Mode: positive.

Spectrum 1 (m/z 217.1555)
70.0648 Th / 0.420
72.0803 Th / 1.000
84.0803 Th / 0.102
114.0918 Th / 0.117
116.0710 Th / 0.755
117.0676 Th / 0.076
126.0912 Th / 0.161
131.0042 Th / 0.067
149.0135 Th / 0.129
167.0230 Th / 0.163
Ion C10H21N2O3+, likely [M+H]+ of C10H20N2O3; structure open. Class: Carboxylic acids and derivatives. Estimated probability 0.93. Retention time: 0.5 min.
Chance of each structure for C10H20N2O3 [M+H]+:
  Valylvaline, CC(C)C(N)C(=O)NC(C(=O)O)C(C)C 0.16
  other 0.84
Peaks:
  70.0648 = C4H8N+
  72.0803 = C4H10N+
  84.0803 = C5H10N+
  114.0918 = C6H12NO+
  116.0710 = C5H10NO2+
  126.0912 = C7H12NO+ loss of C3H9NO2

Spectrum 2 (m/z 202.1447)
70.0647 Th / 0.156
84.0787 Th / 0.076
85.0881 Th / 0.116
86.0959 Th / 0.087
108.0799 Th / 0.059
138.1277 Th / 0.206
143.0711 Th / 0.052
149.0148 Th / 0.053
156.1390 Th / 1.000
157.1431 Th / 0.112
Ion C10H20NO3+, likely [M+H]+ of C10H19NO3; structure open. Estimated probability 0.95. Retention time: 0.5 min.
Chance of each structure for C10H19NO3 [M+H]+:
  CC(=O)C(C)NC(CC(C)C)C(=O)O (in silico) 0.08
  CCC(C)C(NC(C)C(C)=O)C(=O)O (in silico) 0.07
  other 0.85
Peaks:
  70.0647 = C4H8N+
  86.0959 = C5H12N+
  138.1277 = C9H16N+ loss of CH2O2 + H2O
  143.0711 = C7H11O3+ loss of C3H9N
  156.1390 = C9H18NO+ loss of CH2O2

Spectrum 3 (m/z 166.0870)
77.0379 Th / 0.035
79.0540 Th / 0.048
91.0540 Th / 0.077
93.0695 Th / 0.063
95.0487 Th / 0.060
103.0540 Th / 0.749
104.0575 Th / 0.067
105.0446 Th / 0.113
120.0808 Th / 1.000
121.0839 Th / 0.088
C9H11NO2, seen as [M+H]+. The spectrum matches Phenylalanine, NC(Cc1ccccc1)C(=O)O (MSI level 2). Retention time: 0.5 min.
Peaks:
  79.0540 = C6H7+ (piece *c1ccccc1)
  91.0540 = C7H7+ benzyl/tropylium
  93.0695 = C7H9+ (piece *Cc1ccccc1)
  95.0487 = C6H7O+ loss of C3H5NO
  103.0540 = C8H7+ loss of CH5NO2
  120.0808 = C8H10N+ phenylalanine immonium

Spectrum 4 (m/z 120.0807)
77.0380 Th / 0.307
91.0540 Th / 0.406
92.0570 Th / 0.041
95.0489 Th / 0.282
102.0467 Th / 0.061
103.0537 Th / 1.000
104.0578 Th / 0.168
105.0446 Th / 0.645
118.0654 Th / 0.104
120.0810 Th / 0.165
Ion formula C8H10N+; adduct and structure open. May be an in-source fragment. Estimated probability 1.00. Retention time: 0.5 min.
Peaks:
  77.0380 = C6H5+ loss of C2H5N
  91.0540 = C7H7+ loss of CH3N
  103.0537 = C8H7+ loss of NH3
  120.0810 = precursor

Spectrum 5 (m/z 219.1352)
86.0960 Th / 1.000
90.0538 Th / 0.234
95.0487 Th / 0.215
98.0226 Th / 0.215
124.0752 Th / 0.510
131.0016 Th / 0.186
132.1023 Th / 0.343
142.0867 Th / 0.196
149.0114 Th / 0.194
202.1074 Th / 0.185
Ion C9H19N2O4+, likely [M+H]+ of C9H18N2O4; structure open. Class: Carboxylic acids and derivatives. Estimated probability 0.94. Retention time: 0.6 min.
Peaks:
  86.0960 = C5H12N+
  95.0487 = C6H7O+
  124.0752 = C7H10NO+ loss of C2H9NO3
  132.1023 = C6H14NO2+ loss of C3H5NO2
  142.0867 = C7H12NO2+ loss of C2H7NO2
  202.1074 = C9H16NO4+ loss of NH3

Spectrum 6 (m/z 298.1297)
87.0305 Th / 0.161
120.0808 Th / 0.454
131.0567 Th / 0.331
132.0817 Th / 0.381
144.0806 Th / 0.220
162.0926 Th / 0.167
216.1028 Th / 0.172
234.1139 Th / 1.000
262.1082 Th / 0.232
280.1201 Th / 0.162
Ion C14H20NO6+, likely [M+H]+ of C14H19NO6; structure open. Class: Carboxylic acids and derivatives. Estimated probability 0.99. Retention time: 0.6 min.
Chance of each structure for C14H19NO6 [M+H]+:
  O=C(O)C(Cc1ccccc1)NCC1(O)OCC(O)C1O 0.28
  O=CC(NC(Cc1ccccc1)C(=O)O)C(O)C(O)CO (in silico) 0.05
  O=C(O)C(Cc1ccccc1)N=CC(O)C(O)C(O)CO (in silico) 0.03
  other 0.64
Peaks:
  120.0808 = C8H10N+
  132.0817 = C9H10N+
  144.0806 = C10H10N+
  216.1028 = C13H14NO2+ loss of CH6O4
  234.1139 = C13H16NO3+ loss of CH2O2 + H2O
  262.1082 = C14H16NO4+ loss of 2 H2O

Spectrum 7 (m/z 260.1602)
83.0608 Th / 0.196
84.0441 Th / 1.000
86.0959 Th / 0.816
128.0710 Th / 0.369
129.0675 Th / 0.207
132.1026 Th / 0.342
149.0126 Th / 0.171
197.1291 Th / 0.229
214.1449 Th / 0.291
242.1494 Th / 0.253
Ion C11H22N3O4+, likely [M+H]+ of C11H21N3O4; structure open. Class: Carboxylic acids and derivatives. Estimated probability 0.93. Retention time: 0.6 min.
Chance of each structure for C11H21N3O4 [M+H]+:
  Gln-Leu, CC(C)CC(NC(=O)C(N)CCC(N)=O)C(=O)O 0.54
  Gln-Ile, CCC(C)C(NC(=O)C(N)CCC(N)=O)C(=O)O 0.05
  other 0.41
Peaks:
  83.0608 = C4H7N2+
  84.0441 = C4H6NO+
  86.0959 = C5H12N+
  128.0710 = C6H10NO2+
  132.1026 = C6H14NO2+
  197.1291 = C10H17N2O2+ loss of CH5NO2
  242.1494 = C11H20N3O3+ loss of H2O

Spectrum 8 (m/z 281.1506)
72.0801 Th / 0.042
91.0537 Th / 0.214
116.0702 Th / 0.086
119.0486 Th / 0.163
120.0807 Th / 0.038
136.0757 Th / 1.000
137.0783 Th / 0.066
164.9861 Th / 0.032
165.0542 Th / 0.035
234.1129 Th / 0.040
Ion C14H21N2O4+, likely [M+H]+ of C14H20N2O4; structure open. Class: Carboxylic acids and derivatives. Estimated probability 0.96. Retention time: 0.6 min.
Chance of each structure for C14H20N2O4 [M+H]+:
  CCCC(N)C(=O)NC(Cc1ccc(O)cc1)C(=O)O 0.11
  Tyrosyl-Valine, CC(C)C(NC(=O)C(N)Cc1ccc(O)cc1)C(=O)O 0.05
  CCC(CN)C(=O)NC(Cc1ccc(O)cc1)C(=O)O 0.03
  other 0.81
Peaks:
  72.0801 = C4H10N+
  91.0537 = C7H7+
  116.0702 = C5H10NO2+
  119.0486 = C8H7O+
  136.0757 = C8H10NO+
  234.1129 = C13H16NO3+ loss of CH5NO

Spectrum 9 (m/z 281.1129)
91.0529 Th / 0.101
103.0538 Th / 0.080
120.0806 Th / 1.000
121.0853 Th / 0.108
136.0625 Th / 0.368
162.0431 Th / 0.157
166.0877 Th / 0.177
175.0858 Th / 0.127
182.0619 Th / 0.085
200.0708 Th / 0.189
[M+H]+ of C13H16N2O5: Asp-Phe, NC(CC(=O)O)C(=O)NC(Cc1ccccc1)C(=O)O, or an isomer much like it. Class: Carboxylic acids and derivatives. Estimated probability 0.96. Retention time: 1.0 min.
Chance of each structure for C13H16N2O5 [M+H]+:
  Asp-Phe, NC(CC(=O)O)C(=O)NC(Cc1ccccc1)C(=O)O 0.96
  other 0.04
Peaks:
  103.0538 = C8H7+
  120.0806 = C8H10N+
  136.0625 = C7H8N2O+•
  162.0431 = C8H6N2O2+•
  200.0708 = C12H10NO2+ loss of CH7NO3

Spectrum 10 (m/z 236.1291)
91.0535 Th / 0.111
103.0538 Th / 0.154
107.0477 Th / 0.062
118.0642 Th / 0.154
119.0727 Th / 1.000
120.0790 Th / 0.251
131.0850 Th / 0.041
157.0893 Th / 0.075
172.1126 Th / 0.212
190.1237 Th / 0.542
Ion C13H18NO3+, likely [M+H]+ of C13H17NO3; structure open. Class: Carboxylic acids and derivatives. Estimated probability 0.95. Retention time: 1.0 min.
Chance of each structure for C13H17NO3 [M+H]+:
  CC(=O)C(C)NC(Cc1ccccc1)C(=O)O (in silico) 0.19
  other 0.81
Peaks:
  91.0535 = C7H7+
  103.0538 = C8H7+
  119.0727 = C8H9N+•
  131.0850 = C10H11+
  172.1126 = C12H14N+ loss of CH2O2 + H2O
  190.1237 = C12H16NO+ loss of CH2O2

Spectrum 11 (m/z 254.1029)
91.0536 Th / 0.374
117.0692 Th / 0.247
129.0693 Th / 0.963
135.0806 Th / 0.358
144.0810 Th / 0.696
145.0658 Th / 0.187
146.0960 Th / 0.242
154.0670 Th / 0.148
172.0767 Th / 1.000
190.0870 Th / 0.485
Ion C12H16NO5+, likely [M+H]+ of C12H15NO5; structure open. Estimated probability 0.99. Retention time: 1.0 min.
Chance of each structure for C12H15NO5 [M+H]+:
  4-amino-2-benzyl-2-hydroxypentanedioic acid, NC(CC(O)(Cc1ccccc1)C(=O)O)C(=O)O 0.30
  NC(C(=O)O)C(O)C(Cc1ccccc1)C(=O)O (in silico) 0.04
  3-amino-2-hydroxy-2-(2-phenylethyl)butanedioic acid, NC(C(=O)O)C(O)(CCc1ccccc1)C(=O)O 0.04
  other 0.62
Peaks:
  91.0536 = C7H7+
  117.0692 = C9H9+
  129.0693 = C10H9+
  135.0806 = C9H11O+
  144.0810 = C10H10N+
  145.0658 = C10H9O+
  146.0960 = C10H12N+
  172.0767 = C11H10NO+ loss of CH6O4
  190.0870 = C11H12NO2+ loss of CH2O2 + H2O

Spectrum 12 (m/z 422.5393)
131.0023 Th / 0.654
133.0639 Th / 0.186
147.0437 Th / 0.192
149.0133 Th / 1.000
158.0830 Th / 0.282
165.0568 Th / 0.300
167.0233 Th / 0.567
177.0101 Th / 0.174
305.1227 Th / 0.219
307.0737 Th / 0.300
No annotation. Retention time: 1.1 min.

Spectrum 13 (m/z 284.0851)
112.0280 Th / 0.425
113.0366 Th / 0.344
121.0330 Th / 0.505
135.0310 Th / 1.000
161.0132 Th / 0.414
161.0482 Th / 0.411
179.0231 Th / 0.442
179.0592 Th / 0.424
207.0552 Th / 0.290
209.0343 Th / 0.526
Not annotated. Retention time: 1.2 min.

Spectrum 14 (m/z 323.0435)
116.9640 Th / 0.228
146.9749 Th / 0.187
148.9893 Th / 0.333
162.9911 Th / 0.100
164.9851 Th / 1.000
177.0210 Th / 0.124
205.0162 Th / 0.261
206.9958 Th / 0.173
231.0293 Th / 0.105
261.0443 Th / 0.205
No confident match or formula. Retention time: 1.3 min.

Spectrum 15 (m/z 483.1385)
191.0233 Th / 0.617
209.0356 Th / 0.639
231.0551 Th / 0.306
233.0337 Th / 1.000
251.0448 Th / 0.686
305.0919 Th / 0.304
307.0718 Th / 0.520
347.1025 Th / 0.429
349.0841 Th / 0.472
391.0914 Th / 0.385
Unassigned. Retention time: 1.3 min.

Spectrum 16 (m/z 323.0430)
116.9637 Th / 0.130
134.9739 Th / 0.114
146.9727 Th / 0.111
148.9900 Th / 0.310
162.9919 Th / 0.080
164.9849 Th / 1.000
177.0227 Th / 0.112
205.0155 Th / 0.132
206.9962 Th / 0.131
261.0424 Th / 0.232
No confident match or formula. Retention time: 1.3 min.

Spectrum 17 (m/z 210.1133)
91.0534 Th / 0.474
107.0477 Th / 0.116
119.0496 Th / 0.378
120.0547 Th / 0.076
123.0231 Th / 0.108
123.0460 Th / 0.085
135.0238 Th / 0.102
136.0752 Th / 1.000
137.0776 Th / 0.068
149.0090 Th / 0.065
[M+H]+ of C11H15NO3: Tyrosine ethyl ester, CCOC(=O)C(N)Cc1ccc(O)cc1. Class: Carboxylic acids and derivatives. Estimated probability 0.93. Retention time: 1.4 min.
Chance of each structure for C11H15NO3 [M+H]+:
  Tyrosine ethyl ester, CCOC(=O)C(N)Cc1ccc(O)cc1 0.93
  other 0.07
Peaks:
  91.0534 = C7H7+ benzyl/tropylium
  119.0496 = C8H7O+ loss of C3H9NO2
  136.0752 = C8H10NO+ tyrosine immonium

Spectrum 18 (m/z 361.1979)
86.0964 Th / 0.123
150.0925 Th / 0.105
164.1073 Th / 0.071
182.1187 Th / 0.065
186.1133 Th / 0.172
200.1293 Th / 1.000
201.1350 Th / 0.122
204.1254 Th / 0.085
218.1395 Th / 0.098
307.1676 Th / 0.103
Ion formula C16H29N2O7+; adduct and structure open. Estimated probability 0.93. Retention time: 1.5 min.
Peaks:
  86.0964 = C5H12N+
  150.0925 = C9H12NO+
  164.1073 = C10H14NO+
  182.1187 = C10H16NO2+
  186.1133 = C9H16NO3+
  200.1293 = C10H18NO3+
  218.1395 = C10H20NO4+

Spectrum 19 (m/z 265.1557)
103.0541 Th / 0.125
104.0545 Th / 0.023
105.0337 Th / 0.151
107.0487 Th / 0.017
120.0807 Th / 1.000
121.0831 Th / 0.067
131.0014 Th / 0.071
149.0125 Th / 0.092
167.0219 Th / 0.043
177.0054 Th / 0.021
Ion C14H21N2O3+, likely [M+H]+ of C14H20N2O3; structure open. Class: Carboxylic acids and derivatives. Estimated probability 0.99. Retention time: 1.6 min.
Peaks:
  103.0541 = C8H7+
  105.0337 = C7H5O+
  120.0807 = C8H10N+

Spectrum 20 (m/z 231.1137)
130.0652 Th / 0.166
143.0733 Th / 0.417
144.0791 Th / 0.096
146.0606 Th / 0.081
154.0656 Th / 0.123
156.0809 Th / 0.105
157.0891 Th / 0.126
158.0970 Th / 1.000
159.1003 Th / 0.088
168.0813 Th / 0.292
Neutral formula C13H14N2O2 ([M+H]+); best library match Tetrahydroharman-3-carboxylic acid, SMILES CC1NC(C(=O)O)Cc2c1[nH]c1ccccc21. No standard was run, so an isomer is possible. Retention time: 1.8 min.
Peaks:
  130.0652 = C9H8N+ indolylmethyl (quinolinium)
  143.0733 = C10H9N+•
  146.0606 = C9H8NO+ loss of C4H7NO
  154.0656 = C11H8N+ loss of C2H7NO2
  156.0809 = C11H10N+ loss of C2H5NO2
  157.0891 = C11H11N+•
  158.0970 = C11H12N+ loss of C2H3NO2
  168.0813 = C12H10N+ loss of CH5NO2

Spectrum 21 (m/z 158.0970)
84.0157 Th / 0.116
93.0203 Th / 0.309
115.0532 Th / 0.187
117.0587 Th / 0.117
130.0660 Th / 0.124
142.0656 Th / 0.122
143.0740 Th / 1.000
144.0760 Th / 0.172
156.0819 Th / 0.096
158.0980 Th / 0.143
Ion formula C11H12N+; adduct and structure open. May be an in-source fragment. Estimated probability 1.00. Retention time: 1.8 min.
Peaks:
  130.0660 = C9H8N+ loss of C2H4
  142.0656 = C10H8N+ loss of CH4
  143.0740 = C10H9N+•
  158.0980 = precursor

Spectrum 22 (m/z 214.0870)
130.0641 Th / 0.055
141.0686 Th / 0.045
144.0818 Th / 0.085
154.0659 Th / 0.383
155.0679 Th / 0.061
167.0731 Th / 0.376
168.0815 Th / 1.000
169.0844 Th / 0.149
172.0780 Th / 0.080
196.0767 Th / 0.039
Ion C13H12NO2+, likely [M+H]+ of C13H11NO2; structure open. Estimated probability 0.95. Retention time: 1.9 min.
Chance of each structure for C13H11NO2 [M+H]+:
  5-(1H-indol-3-yl)penta-2,4-dienoic acid, O=C(O)C=CC=Cc1c[nH]c2ccccc12 0.06
  2-(3H-pyrrolo[1,2-a]indol-3-yl)acetic acid, O=C(O)CC1C=Cn2c1cc1ccccc12 0.05
  other 0.89
Peaks:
  144.0818 = C10H10N+ loss of C3H2O2
  154.0659 = C11H8N+ loss of C2H4O2
  167.0731 = C12H9N+•
  168.0815 = C12H10N+ loss of CH2O2

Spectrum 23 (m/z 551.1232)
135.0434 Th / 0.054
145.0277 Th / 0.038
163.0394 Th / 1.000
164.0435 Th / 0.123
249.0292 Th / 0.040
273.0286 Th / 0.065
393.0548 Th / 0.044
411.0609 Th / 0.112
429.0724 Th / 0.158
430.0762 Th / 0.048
No confident match or formula. Retention time: 2.0 min.

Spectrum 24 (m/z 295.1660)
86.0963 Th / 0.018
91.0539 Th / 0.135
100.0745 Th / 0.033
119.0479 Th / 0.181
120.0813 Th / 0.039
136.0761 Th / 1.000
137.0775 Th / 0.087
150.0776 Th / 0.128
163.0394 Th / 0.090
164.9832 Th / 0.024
[M+H]+ of C15H22N2O4: H-Tyr-Leu-OH, CC(C)CC(NC(=O)C(N)Cc1ccc(O)cc1)C(=O)O, or an isomer much like it. Class: Carboxylic acids and derivatives. Estimated probability 0.93. Retention time: 2.0 min.
Chance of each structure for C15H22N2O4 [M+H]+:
  H-Tyr-Leu-OH, CC(C)CC(NC(=O)C(N)Cc1ccc(O)cc1)C(=O)O 0.30
  H-Tyr-Ile-OH, CCC(C)C(NC(=O)C(N)Cc1ccc(O)cc1)C(=O)O 0.09
  other 0.61
Peaks:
  91.0539 = C7H7+
  136.0761 = C8H10NO+
  163.0394 = C9H7O3+

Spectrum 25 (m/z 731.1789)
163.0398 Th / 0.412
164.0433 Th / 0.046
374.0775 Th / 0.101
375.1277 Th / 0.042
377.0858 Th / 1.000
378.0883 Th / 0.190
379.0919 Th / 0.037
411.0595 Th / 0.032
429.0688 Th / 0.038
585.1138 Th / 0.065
Ion formula C32H36NaO18+; adduct and structure open. Class: Organooxygen compounds. Estimated probability 1.00. Retention time: 2.0 min.
Peaks:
  163.0398 = C9H7O3+

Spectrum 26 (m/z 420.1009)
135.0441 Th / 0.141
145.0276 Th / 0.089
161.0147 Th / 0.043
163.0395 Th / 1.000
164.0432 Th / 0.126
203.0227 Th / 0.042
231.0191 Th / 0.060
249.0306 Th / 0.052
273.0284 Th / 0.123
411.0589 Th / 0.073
Level 4: C22H15FN3O5+. Retention time: 2.1 min.
Peaks:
  135.0441 = C8H7O2+

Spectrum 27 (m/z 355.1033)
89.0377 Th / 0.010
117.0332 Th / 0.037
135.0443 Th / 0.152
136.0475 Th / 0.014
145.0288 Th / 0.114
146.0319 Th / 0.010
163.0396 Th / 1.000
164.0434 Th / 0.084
Neutral formula C16H18O9 ([M+H]+); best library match Chlorogenic Acid, SMILES O=C(C=Cc1ccc(O)c(O)c1)OC1CC(O)(C(=O)O)CC(O)C1O. The isomer Cryptochlorogenic acid (O=C(C=Cc1ccc(O)c(O)c1)OC1C(O)CC(O)(C(=O)O)CC1O) fits about as well. Retention time: 2.1 min.
Peaks:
  89.0377 = C7H5+
  117.0332 = C8H5O+
  135.0443 = C8H7O2+
  145.0288 = C9H5O2+
  163.0396 = C9H7O3+

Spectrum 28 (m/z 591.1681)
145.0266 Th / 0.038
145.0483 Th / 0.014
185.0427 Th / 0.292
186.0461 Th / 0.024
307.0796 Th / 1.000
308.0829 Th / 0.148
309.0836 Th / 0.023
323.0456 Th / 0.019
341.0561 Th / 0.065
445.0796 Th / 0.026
Ion formula C26H32NaO14+; adduct and structure open. Estimated probability 0.96. Retention time: 2.2 min.
Peaks:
  185.0427 = C6H10NaO5+
  307.0796 = C13H16NaO7+

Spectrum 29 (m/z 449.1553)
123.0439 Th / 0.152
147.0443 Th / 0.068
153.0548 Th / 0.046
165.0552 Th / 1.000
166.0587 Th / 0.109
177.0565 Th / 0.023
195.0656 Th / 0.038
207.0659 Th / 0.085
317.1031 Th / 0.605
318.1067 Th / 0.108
No confident match or formula. Retention time: 2.3 min.

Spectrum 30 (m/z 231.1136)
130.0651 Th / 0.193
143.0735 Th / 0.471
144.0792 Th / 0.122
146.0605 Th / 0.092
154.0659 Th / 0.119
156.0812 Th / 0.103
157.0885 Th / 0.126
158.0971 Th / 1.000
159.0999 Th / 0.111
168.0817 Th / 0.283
[M+H]+, C13H14N2O2, c1cccc2[nH]c3c(c12)CC(C(=O)O)NC3C, Tetrahydroharman-3-carboxylic acid [level 2]. Class: Alkaloids and derivatives / Harmala alkaloids. Retention time: 2.4 min.
Peaks:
  130.0651 = C9H8N+ indolylmethyl (quinolinium)
  143.0735 = C10H9N+•
  146.0605 = C9H8NO+ loss of C4H7NO
  154.0659 = C11H8N+ loss of C2H7NO2
  156.0812 = C11H10N+ loss of C2H5NO2
  157.0885 = C11H11N+•
  158.0971 = C11H12N+ loss of C2H3NO2
  168.0817 = C12H10N+ loss of CH5NO2

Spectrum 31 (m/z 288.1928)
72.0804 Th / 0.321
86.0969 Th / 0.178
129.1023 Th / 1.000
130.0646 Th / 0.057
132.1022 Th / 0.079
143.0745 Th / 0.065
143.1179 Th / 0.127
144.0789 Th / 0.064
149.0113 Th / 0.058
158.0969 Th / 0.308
Ion C13H26N3O4+, likely [M+H]+ of C13H25N3O4; structure open. Estimated probability 0.95. Retention time: 2.4 min.
Chance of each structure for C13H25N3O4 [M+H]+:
  Gly-Val-Leu, CC(C)CC(NC(=O)C(NC(=O)CN)C(C)C)C(=O)O 0.32
  Gly-Val-Ile, CCC(C)C(NC(=O)C(NC(=O)CN)C(C)C)C(=O)O 0.07
  other 0.61
Peaks:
  72.0804 = C4H10N+
  86.0969 = C5H12N+
  129.1023 = C6H13N2O+
  130.0646 = C9H8N+
  132.1022 = C6H14NO2+
  143.1179 = C7H15N2O+
  158.0969 = C11H12N+

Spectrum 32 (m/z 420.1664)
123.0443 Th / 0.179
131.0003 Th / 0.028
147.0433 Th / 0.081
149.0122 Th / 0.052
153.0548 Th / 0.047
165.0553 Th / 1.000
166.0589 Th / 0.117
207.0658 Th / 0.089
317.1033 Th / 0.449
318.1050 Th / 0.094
Ion formula C21H26NO8+; adduct and structure open. Estimated probability 0.91. Retention time: 2.4 min.
Peaks:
  123.0443 = C7H7O2+
  147.0433 = C9H7O2+
  153.0548 = C8H9O3+
  165.0553 = C9H9O3+
  207.0658 = C11H11O4+
  317.1033 = C17H17O6+

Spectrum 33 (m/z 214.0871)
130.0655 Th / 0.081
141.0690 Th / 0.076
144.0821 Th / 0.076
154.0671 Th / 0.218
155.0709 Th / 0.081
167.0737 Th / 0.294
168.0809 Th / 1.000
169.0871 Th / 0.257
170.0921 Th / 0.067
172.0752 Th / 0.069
Ion formula C13H12NO2+; adduct and structure open. This ion alone may not settle the call. Estimated probability 0.95. Retention time: 2.4 min.
Peaks:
  130.0655 = C9H8N+ loss of C4H4O2
  167.0737 = C12H9N+•
  168.0809 = C12H10N+ loss of CH2O2
  172.0752 = C11H10NO+ loss of C2H2O

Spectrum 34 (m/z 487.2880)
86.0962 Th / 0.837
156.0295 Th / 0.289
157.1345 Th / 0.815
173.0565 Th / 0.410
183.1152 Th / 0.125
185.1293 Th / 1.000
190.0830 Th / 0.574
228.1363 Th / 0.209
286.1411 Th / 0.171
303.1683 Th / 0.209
Ion C21H39N6O7+, likely [M+H]+ of C21H38N6O7; structure open. Class: Polypeptides. Estimated probability 0.99. Retention time: 2.5 min.
Peaks:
  86.0962 = C5H12N+
  156.0295 = C6H6NO4+
  157.1345 = C8H17N2O+
  185.1293 = C9H17N2O2+
  190.0830 = C6H12N3O4+
  286.1411 = C12H20N3O5+

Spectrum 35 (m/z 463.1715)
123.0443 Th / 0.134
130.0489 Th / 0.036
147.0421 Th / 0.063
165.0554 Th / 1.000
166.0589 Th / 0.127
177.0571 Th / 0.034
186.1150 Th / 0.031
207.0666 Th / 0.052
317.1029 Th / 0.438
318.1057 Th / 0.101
Not annotated. Retention time: 2.5 min.

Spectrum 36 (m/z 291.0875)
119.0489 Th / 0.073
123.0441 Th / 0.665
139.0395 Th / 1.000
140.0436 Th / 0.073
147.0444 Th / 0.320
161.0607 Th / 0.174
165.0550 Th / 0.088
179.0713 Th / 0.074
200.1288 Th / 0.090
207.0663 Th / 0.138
[M+H]+, C15H14O6, Oc1cc(O)c2c(c1)OC(c1ccc(O)c(O)c1)C(O)C2, epicatechin [level 2] Alternative with the same formula: 3`,4,4`,5,7-Pentahydroxyflavan (Oc1cc(O)c2c(c1)OC(c1ccc(O)c(O)c1)CC2O). Compound class: Phenylpropanoids and polyketides / Flavonoids. Retention time: 2.6 min.
Peaks:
  119.0489 = C8H7O+
  123.0441 = C7H7O2+
  139.0395 = C7H7O3+
  147.0444 = C9H7O2+
  161.0607 = C10H9O2+
  165.0550 = C9H9O3+
  179.0713 = C10H11O3+
  207.0663 = C11H11O4+ loss of C4H4O2

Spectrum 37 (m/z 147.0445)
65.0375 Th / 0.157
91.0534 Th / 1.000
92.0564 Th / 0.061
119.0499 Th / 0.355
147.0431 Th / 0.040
Ion formula C9H7O2+; adduct and structure open. Estimated probability 1.00. Retention time: 2.7 min.
Peaks:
  91.0534 = C7H7+ loss of C2O2
  119.0499 = C8H7O+ loss of CO
  147.0431 = precursor

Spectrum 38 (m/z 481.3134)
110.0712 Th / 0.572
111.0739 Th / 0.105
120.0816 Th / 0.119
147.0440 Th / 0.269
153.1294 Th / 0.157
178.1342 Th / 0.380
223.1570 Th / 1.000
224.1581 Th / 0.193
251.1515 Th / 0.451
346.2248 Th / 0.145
Ion C23H41N6O5+, likely [M+H]+ of C23H40N6O5; structure open. Estimated probability 0.96. Retention time: 2.7 min.
Chance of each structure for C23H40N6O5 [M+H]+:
  CC(C)CC(NC(=O)C(N)Cc1cnc[nH]1)C(=O)NC(CC(C)C)C(=O)NC(C(=O)O)C(C)C (in silico) 0.06
  CCC(C)C(NC(=O)C(N)Cc1cnc[nH]1)C(=O)NC(CC(C)C)C(=O)NC(C(=O)O)C(C)C (in silico) 0.04
  other 0.90
Peaks:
  110.0712 = C5H8N3+
  120.0816 = C8H10N+
  147.0440 = C9H7O2+
  178.1342 = C10H16N3+
  223.1570 = C13H21NO2+•
  251.1515 = C12H19N4O2+
  346.2248 = C18H28N5O2+

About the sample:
Source given for the study: food metagenome
Mass spectrometer: maXis
Time: day 21 of fermentation
Method: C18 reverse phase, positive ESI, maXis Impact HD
Latitude and longitude as deposited: 33.09 N, 116.64 W
Strain: apple variety Granny
Material: particulate matter from fermenting juice
Extract: methanol
Project: GFOP - Food - Plate1-26;28
